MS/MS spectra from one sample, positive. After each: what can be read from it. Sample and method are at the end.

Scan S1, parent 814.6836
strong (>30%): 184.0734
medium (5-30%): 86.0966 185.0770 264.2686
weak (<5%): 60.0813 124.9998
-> Unknown. Retention 527 s.

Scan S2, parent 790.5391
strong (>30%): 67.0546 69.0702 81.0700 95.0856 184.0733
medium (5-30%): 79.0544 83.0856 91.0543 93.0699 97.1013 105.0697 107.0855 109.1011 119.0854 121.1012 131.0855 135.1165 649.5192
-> Ion formula C45H77NO8P+; adduct and structure open. Class: Glycerophospholipids. Retention 521 s.
Assigned peaks: 649.5192 C43H69O4+; 184.0733 C5H15NO4P+; 135.1165 C10H15+; 131.0855 C10H11+; 121.1012 C9H13+; 119.0854 C9H11+; 109.1011 C8H13+; 107.0855 C8H11+; 105.0697 C8H9+; 97.1013 C7H13+; 95.0856 C7H11+; 93.0699 C7H9+; 91.0543 C7H7+; 83.0856 C6H11+; 81.0700 C6H9+; 79.0544 C6H7+; 69.0702 C5H9+; 67.0546 C5H7+

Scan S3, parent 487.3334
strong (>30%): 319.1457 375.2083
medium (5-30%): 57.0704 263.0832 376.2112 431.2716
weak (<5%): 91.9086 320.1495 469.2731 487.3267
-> Ion C30H48O3P+, likely [M+H]+ of C30H47O3P; structure open. Class: Benzene and substituted derivatives. Retention 555 s.
Assigned peaks: 431.2716 C26H40O3P+ (C4H8 lost); 375.2083 C22H32O3P+; 319.1457 C18H24O3P+; 263.0832 C14H16O3P+; 57.0704 C4H9+
Structure candidates for C30H47O3P [M+H]+, most likely first: 0.08 CCP(=O)(Oc1ccc(C(C)(C)C)cc1C(C)(C)C)Oc1ccc(C(C)(C)C)cc1C(C)(C)C (in silico); 0.06 bis(2,4-ditert-butyl-6-methylphenyl) hydrogen phosphite, Cc1cc(C(C)(C)C)cc(C(C)(C)C)c1OP(O)Oc1c(C)cc(C(C)(C)C)cc1C(C)(C)C; 0.04 bis(2,4-ditert-butylphenyl) ethyl phosphite, CCOP(Oc1ccc(C(C)(C)C)cc1C(C)(C)C)Oc1ccc(C(C)(C)C)cc1C(C)(C)C; 0.04 bis(2,6-ditert-butyl-4-methylphenyl) hydrogen phosphite, Cc1cc(C(C)(C)C)c(OP(O)Oc2c(C(C)(C)C)cc(C)cc2C(C)(C)C)c(C(C)(C)C)c1; 0.78 not listed

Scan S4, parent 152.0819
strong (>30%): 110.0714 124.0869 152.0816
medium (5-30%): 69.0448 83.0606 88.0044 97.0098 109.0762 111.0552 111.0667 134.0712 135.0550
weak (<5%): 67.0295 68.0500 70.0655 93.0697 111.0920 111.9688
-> Ion formula C7H10N3O+; adduct and structure open. Retention 561 s.
Assigned peaks: 152.0816 C7H10N3O+ precursor; 135.0550 C7H7N2O+ (NH3 lost); 134.0712 C7H8N3+ (H2O lost); 124.0869 C6H10N3+ (CO lost); 111.0552 C5H7N2O+ (C2H3N lost); 110.0714 C5H8N3+ (C2H2O lost); 109.0762 C6H9N2+ (HNCO lost); 83.0606 C4H7N2+ (C3H3NO lost); 70.0655 C4H8N+ (C3H2N2O lost); 69.0448 C3H5N2+ (C4H5NO lost); 68.0500 C4H6N+ (C3H4N2O lost); 67.0295 C3H3N2+ (C4H7NO lost)
Structure candidates for C7H11N3O2 [M+H-H2O]+, most likely first: 0.30 3-amino-4-(1H-imidazol-5-yl)butanoic acid, NC(CC(=O)O)Cc1cnc[nH]1; 0.04 1-Methyl-L-histidine, Cn1cnc(CC(N)C(=O)O)c1; 0.66 not listed

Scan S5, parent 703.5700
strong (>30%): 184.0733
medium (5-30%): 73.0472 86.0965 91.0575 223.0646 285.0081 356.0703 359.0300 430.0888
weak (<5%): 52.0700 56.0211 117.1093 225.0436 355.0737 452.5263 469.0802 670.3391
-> Unassigned. Retention 555 s.

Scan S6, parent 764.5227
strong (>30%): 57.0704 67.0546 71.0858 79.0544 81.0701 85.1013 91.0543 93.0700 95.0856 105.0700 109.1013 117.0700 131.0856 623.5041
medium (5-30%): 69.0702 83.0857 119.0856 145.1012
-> PE 38:6, C43H74NO8P, [M+H]+; phosphatidylethanolamine by its class-specific fragments. Retention 531 s.
Assigned peaks: 623.5041 C41H67O4+; 145.1012 C11H13+; 131.0856 C10H11+; 119.0856 C9H11+; 117.0700 C9H9+; 109.1013 C8H13+; 105.0700 C8H9+; 95.0856 C7H11+; 93.0700 C7H9+; 91.0543 C7H7+; 85.1013 C6H13+; 83.0857 C6H11+; 81.0701 C6H9+; 79.0544 C6H7+; 71.0858 C5H11+; 69.0702 C5H9+; 67.0546 C5H7+; 57.0704 C4H9+

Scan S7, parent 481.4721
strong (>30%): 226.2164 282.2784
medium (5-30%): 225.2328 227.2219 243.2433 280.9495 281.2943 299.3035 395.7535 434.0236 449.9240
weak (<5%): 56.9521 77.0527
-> Ion C30H61N2O2+, likely [M+H]+ of C30H60N2O2; structure open. Retention 580 s.
Assigned peaks: 282.2784 C18H36NO+; 281.2943 C18H37N2+; 243.2433 C14H31N2O+; 226.2164 C14H28NO+; 225.2328 C14H29N2+
Structure candidates for C30H60N2O2 [M+H]+, most likely first: 0.18 CCCCCCCCCCCCCCCC(=O)NCCNC(=O)CCCCCCCCCCC (in silico); 0.82 not listed

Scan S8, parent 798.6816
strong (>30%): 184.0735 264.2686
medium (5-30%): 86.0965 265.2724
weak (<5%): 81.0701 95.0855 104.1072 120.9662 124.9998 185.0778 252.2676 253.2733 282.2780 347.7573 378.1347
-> Fragments are those of a hexosylceramide. Mass fits HexCer 18:1;O2/23:0, C47H91NO8, as [M+H]+. Retention 551 s.
Assigned peaks: 264.2686 C18H34N+; 252.2676 C17H34N+

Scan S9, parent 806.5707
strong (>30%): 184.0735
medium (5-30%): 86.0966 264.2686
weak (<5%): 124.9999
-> Lipid: PC 38:6 (C46H80NO8P, [M+H]+). Retention 569 s.
Assigned peaks: 264.2686 C18H34N+; 184.0735 C5H15NO4P+; 86.0966 C5H12N+

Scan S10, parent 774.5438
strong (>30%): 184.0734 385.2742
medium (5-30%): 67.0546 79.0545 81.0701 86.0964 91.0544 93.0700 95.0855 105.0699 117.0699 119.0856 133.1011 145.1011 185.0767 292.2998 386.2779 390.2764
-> Ion formula C45H77NO7P+; adduct and structure open. Class: Glycerophospholipids. Retention 544 s.
Assigned peaks: 390.2764 C20H41NO4P+; 385.2742 C25H37O3+; 292.2998 C20H38N+; 184.0734 C5H15NO4P+; 145.1011 C11H13+; 133.1011 C10H13+; 119.0856 C9H11+; 117.0699 C9H9+; 105.0699 C8H9+; 95.0855 C7H11+; 93.0700 C7H9+; 91.0544 C7H7+; 86.0964 C5H12N+; 81.0701 C6H9+; 79.0545 C6H7+; 67.0546 C5H7+

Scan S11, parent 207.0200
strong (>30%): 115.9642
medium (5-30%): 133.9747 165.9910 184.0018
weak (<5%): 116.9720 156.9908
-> No annotation. Retention 584 s.

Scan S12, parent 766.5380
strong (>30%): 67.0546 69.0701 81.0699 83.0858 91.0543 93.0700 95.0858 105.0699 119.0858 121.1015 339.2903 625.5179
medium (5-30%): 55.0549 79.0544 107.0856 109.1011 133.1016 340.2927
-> Level 3: PE 38:5 | C43H76NO8P | [M+H]+. Retention 562 s.
Assigned peaks: 339.2903 C21H39O3+; 133.1016 C10H13+; 121.1015 C9H13+; 119.0858 C9H11+; 109.1011 C8H13+; 107.0856 C8H11+; 105.0699 C8H9+; 95.0858 C7H11+; 93.0700 C7H9+; 91.0543 C7H7+; 83.0858 C6H11+; 81.0699 C6H9+; 79.0544 C6H7+; 69.0701 C5H9+; 67.0546 C5H7+; 55.0549 C4H7+

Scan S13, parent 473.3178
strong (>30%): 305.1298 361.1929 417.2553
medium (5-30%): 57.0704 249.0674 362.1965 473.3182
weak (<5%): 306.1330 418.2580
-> Ion C29H46O3P+, likely [M+H]+ of C29H45O3P; structure open. Class: Benzene and substituted derivatives. Retention 544 s.
Assigned peaks: 473.3182 C29H46O3P+ precursor; 417.2553 C25H38O3P+ (C4H8 lost); 361.1929 C21H30O3P+; 305.1298 C17H22O3P+; 249.0674 C13H14O3P+; 57.0704 C4H9+
Structure candidates for C29H45O3P [M+H]+, most likely first: 0.25 CC(C)(C)c1ccc(OP(C)(=O)Oc2ccc(C(C)(C)C)cc2C(C)(C)C)c(C(C)(C)C)c1; 0.14 bis(2,4-ditert-butylphenyl) methyl phosphite, COP(Oc1ccc(C(C)(C)C)cc1C(C)(C)C)Oc1ccc(C(C)(C)C)cc1C(C)(C)C; 0.11 Cc1cc(C(C)(C)C)c(OP(O)Oc2ccc(C(C)(C)C)cc2C(C)(C)C)c(C(C)(C)C)c1; 0.50 not listed

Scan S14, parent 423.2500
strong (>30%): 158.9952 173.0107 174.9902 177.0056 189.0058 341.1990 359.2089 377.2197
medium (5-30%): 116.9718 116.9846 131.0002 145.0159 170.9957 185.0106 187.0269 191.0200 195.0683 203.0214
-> Unassigned. Retention 530 s.

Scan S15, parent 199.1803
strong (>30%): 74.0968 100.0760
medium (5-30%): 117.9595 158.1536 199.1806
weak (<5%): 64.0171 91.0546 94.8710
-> Ion C11H23N2O+, likely [M+H]+ of C11H22N2O; structure open. Class: Organic carbonic acids and derivatives. Retention 559 s.
Assigned peaks: 199.1806 C11H23N2O+ precursor; 158.1536 C9H20NO+ (C2H3N lost); 100.0760 C5H10NO+ (C6H13N lost); 91.0546 C7H7+; 74.0968 C4H12N+
Structure candidates for C11H22N2O [M+H]+, most likely first: 0.35 3-cyclohexyl-1,1-diethylurea, CCN(CC)C(=O)NC1CCCCC1; 0.65 not listed

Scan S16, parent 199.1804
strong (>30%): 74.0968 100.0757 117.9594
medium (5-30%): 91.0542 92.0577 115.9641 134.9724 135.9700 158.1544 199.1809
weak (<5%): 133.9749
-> Ion C11H23N2O+, likely [M+H]+ of C11H22N2O; structure open. Class: Organic carbonic acids and derivatives. Retention 527 s.
Assigned peaks: 199.1809 C11H23N2O+ precursor; 158.1544 C9H20NO+ (C2H3N lost); 100.0757 C5H10NO+ (C6H13N lost); 91.0542 C7H7+; 74.0968 C4H12N+
Structure candidates for C11H22N2O [M+H]+, most likely first: 0.38 3-cyclohexyl-1,1-diethylurea, CCN(CC)C(=O)NC1CCCCC1; 0.62 not listed

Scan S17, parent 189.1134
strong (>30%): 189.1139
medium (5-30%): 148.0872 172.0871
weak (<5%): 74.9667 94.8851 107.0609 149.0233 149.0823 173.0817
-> Ion formula C10H13N4+; adduct and structure open. Retention 529 s.
Assigned peaks: 189.1139 C10H13N4+ precursor; 173.0817 C9H9N4+ (CH4 lost); 172.0871 C10H10N3+ (NH3 lost); 149.0823 C7H9N4+ (C3H4 lost); 148.0872 C8H10N3+ (C2H3N lost); 107.0609 C6H7N2+ (C4H6N2 lost)

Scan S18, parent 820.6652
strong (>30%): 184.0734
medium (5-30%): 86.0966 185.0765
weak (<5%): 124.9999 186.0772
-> No annotation. Retention 540 s.

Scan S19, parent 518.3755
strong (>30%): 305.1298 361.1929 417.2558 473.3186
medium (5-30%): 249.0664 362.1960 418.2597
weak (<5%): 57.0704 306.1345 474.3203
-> Not annotated. Retention 544 s.

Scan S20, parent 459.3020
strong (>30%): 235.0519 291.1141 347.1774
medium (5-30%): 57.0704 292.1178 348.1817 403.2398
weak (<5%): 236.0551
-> Ion C28H44O3P+, likely [M+H]+ of C28H43O3P; structure open. Class: Benzene and substituted derivatives. Retention 548 s.
Assigned peaks: 403.2398 C24H36O3P+ (C4H8 lost); 347.1774 C20H28O3P+; 291.1141 C16H20O3P+; 235.0519 C12H12O3P+; 57.0704 C4H9+
Structure candidates for C28H43O3P [M+H]+, most likely first: 0.49 bis(2,4-ditert-butylphenyl) hydrogen phosphite, CC(C)(C)c1ccc(OP(O)Oc2ccc(C(C)(C)C)cc2C(C)(C)C)c(C(C)(C)C)c1; 0.03 bis(3,5-ditert-butylphenyl) hydrogen phosphite, CC(C)(C)c1cc(OP(O)Oc2cc(C(C)(C)C)cc(C(C)(C)C)c2)cc(C(C)(C)C)c1; 0.03 bis(3,4-ditert-butylphenyl) hydrogen phosphite, CC(C)(C)c1ccc(OP(O)Oc2ccc(C(C)(C)C)c(C(C)(C)C)c2)cc1C(C)(C)C; 0.45 not listed

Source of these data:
Source: Mus musculus
Instrument: Q Exactive
Preparation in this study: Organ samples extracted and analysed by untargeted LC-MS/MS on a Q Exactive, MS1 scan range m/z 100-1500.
Sample metadata: sex: female
Title: ABX 3D Mouse Plates 22-28
